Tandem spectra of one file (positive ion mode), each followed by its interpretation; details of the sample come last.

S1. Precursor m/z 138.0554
65.046	2
70.066	4
74.007	3
81.070	5
82.065	6	C5H8N+
93.070	3
94.029	4	C5H4NO+
94.065	4	C6H8N+
95.060	6
95.086	5
96.044	6	C5H6NO+
97.065	3
109.052	23	C6H7NO+•
109.076	4
110.060	27	C6H8NO+
113.964	3
121.076	4
138.056	100	C7H8NO2+ precursor
-> The ion is C7H8NO2+. Retention 0.7 min.

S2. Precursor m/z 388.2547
70.066	1
87.044	4	C4H7O2+
89.060	100	C4H9O2+
90.063	3
107.071	2
131.071	1
133.086	59	C6H13O3+
134.089	3
177.112	10	C8H17O4+
339.817	1
-> [M+NH4]+ of C16H34O9: Octaethylene glycol, OCCOCCOCCOCCOCCOCCOCCOCCO. Class: Organooxygen compounds. Retention 2.4 min.
Structure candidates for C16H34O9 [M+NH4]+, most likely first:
Octaethylene glycol, OCCOCCOCCOCCOCCOCCOCCOCCO: 0.91
not listed: 0.09

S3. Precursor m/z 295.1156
59.050	3	C3H7O+
70.065	3	C4H8N+
73.065	4	C4H9O+
76.026	2
85.029	2	C4H5O2+
86.096	3	C5H12N+
94.107	2
97.065	8	C6H9O+
101.060	10	C5H9O2+
111.005	3
113.060	3	C6H9O2+
115.075	5	C6H11O2+
119.965	2
120.081	2	C8H10N+
123.081	3
125.060	3	C7H9O2+
129.868	2
136.076	5	C8H10NO+
138.107	3
145.050	3	C6H9O4+
207.099	20	C8H11N6O+
249.109	5	C10H13N6O2+
277.104	3	C11H13N6O3+
295.116	100	C11H15N6O4+ precursor
-> Formula C11H14N6O4 ([M+H]+), rings plus double bonds: 8. No structure assigned. Retention 2.5 min.

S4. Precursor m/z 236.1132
57.034	16	C3H5O+
95.086	6	C7H11+
97.065	15	C6H9O+
99.044	5	C5H7O2+
101.060	6	C5H9O2+
109.064	7	C7H9O+
109.101	7	C8H13+
111.045	5	C6H7O2+
117.055	6	C5H9O3+
122.060	5
123.081	9
135.081	5
137.097	7
147.080	5
149.096	4
155.107	10
159.065	100	C7H11O4+
165.091	5
175.112	8
177.091	9
179.107	9
183.102	6
212.978	5
-> The ion is C9H18NO6+. Retention 2.9 min.
Structure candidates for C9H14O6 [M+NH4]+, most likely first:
triacetin, CC(=O)OCC(COC(C)=O)OC(C)=O: 0.44
not listed: 0.56

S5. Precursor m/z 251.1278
51.933	3
82.968	3
121.065	10	C8H9O+
123.081	7
163.075	7	C10H11O2+
163.112	3	C11H15O+
167.107	4	C10H15O2+
191.070	4
191.107	3	C12H15O2+
193.123	3	C12H17O2+
205.123	9	C13H17O2+
209.118	53	C12H17O3+
215.109	5
233.118	37	C14H17O3+
251.128	100	C14H19O4+ precursor
-> C14H19O4+; most likely C14H18O4 as [M+H]+. No structure assigned. Retention 3.9 min.

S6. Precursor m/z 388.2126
74.097	1
89.060	1
95.086	1
97.065	2
99.044	2
107.967	1
113.060	1
123.081	4
127.076	1
151.039	30	C8H7O3+
152.043	1
177.091	5	C11H13O2+
193.051	2
259.097	3
301.144	100	C18H21O4+
302.147	10
-> Best ion formula, uncertain: C22H30NO5+. Retention 4.7 min.

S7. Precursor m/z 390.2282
57.070	14	C4H9+
69.070	6	C5H9+
71.086	14	C5H11+
74.097	7
79.054	5	C6H7+
81.070	5	C6H9+
93.070	5	C7H9+
95.086	5	C7H11+
97.065	23	C6H9O+
99.044	15	C5H7O2+
101.060	9	C5H9O2+
109.065	8	C7H9O+
109.102	4
111.081	8	C7H11O+
113.060	12	C6H9O2+
115.076	10	C6H11O2+
121.102	5	C9H13+
123.081	14
125.060	7	C7H9O2+
127.076	5	C7H11O2+
149.024	100	C8H5O3+
150.027	6
153.091	5	C9H13O2+
167.034	6	C8H7O4+
169.087	7	C9H13O3+
197.080	5	C10H13O4+
277.108	12	C15H17O5+
287.093	5
-> The ion is C22H32NO5+. Retention 4.8 min.

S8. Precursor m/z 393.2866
67.055	3
84.081	11	C5H10N+
95.086	3
97.065	7	C6H9O+
99.044	5	C5H7O2+
101.060	5	C5H9O2+
111.080	2
115.075	2
121.102	2
122.904	2
123.081	5
125.060	2
135.179	2
149.024	6	C8H5O3+
150.028	2
275.092	4
293.103	8
311.165	8
376.260	100	C21H34N3O3+
377.264	14
-> Best ion formula, uncertain: C21H37N4O3+. Retention 5.0 min.

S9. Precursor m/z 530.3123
155.045	6
177.091	14	C11H13O2+
189.091	18	C12H13O2+
193.086	25	C11H13O3+
193.123	24	C12H17O2+
205.086	34	C12H13O3+
217.086	25	C13H13O3+
220.146	33	C14H20O2+•
231.138	14	C15H19O2+
235.096	17	C13H15O4+
235.133	8	C14H19O3+
241.123	11	C16H17O2+
259.133	100	C16H19O3+
260.137	8
263.128	18	C15H19O4+
277.144	56	C16H21O4+
278.147	6
320.271	6
365.173	10
383.186	45	C23H27O5+
407.794	7
425.233	53	C26H33O5+
426.237	10
467.243	8	C28H35O6+
-> C30H44NO7+; most likely C30H40O7 as [M+NH4]+. No structure assigned. Retention 5.6 min.

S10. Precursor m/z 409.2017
89.060	12
92.094	6
97.065	9	C6H9O+
99.044	9	C5H7O2+
105.070	54	C8H9+
106.073	8
115.075	6	C6H11O2+
123.081	10
183.102	18	C10H15O3+
191.155	13
325.144	8	C20H21O4+
339.160	8	C21H23O4+
352.130	14	C21H20O5+•
355.167	7
366.147	73	C22H22O5+•
367.154	100	C22H23O5+
367.194	11
368.157	13
409.201	17	C25H29O5+ precursor
-> Best ion formula, uncertain: C25H29O5+. Retention 6.1 min.
Structure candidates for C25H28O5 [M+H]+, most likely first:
CCCc1cc2c(=O)c(-c3ccc4c(c3)OCCO4)c(CC)oc2cc1OC(C)C: 0.18
CCCc1cc2c(=O)c(-c3ccc4c(c3)OCO4)c(CCC)oc2cc1OC(C)C: 0.06
CCCc1oc2cc(OC(C)C)c(CC)cc2c(=O)c1-c1ccc2c(c1)OCCO2: 0.06
not listed: 0.70

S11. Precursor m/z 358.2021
149.096	1
177.091	1
252.111	2
281.153	2
299.128	12	C18H19O4+
299.165	3
300.133	1
309.149	5	C20H21O3+
312.135	2
312.168	2
327.160	100	C20H23O4+
328.163	11
-> Best ion formula, uncertain: C21H28NO4+. Retention 6.7 min.

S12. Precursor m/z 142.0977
55.030	7	C2H3N2+
56.050	29	C3H6N+
58.066	9	C3H8N+
59.061	55	C2H7N2+
60.045	24	C2H6NO+
70.066	14	C4H8N+
83.061	16	C4H7N2+
84.045	9	C4H6NO+
84.081	32	C5H10N+
85.076	10	C4H9N2+
95.060	27	C5H7N2+
96.056	14	C4H6N3+
97.076	22	C5H9N2+
98.072	14	C4H8N3+
98.096	8
99.075	10
99.092	13	C5H11N2+
100.051	100	C3H6N3O+
100.087	75	C4H10N3+
100.112	10
101.071	18	C4H9N2O+
111.092	10
112.088	14	C5H10N3+
113.964	27
118.967	9
124.088	7	C6H10N3+
125.108	15
142.098	22	C6H12N3O+ precursor
-> The ion is C6H12N3O+. Retention 8.3 min.

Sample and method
Source: Homo sapiens
Mass spectrometer: Q Exactive
Preparation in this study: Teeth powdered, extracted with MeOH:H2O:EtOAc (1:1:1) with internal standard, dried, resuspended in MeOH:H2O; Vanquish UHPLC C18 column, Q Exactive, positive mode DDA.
Material: tooth crown (enamel and dentin)
Method: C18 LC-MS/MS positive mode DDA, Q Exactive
Treatment: peroxymonosulfate bleaching
Project: phase 3 300 human teeth samples
Tags: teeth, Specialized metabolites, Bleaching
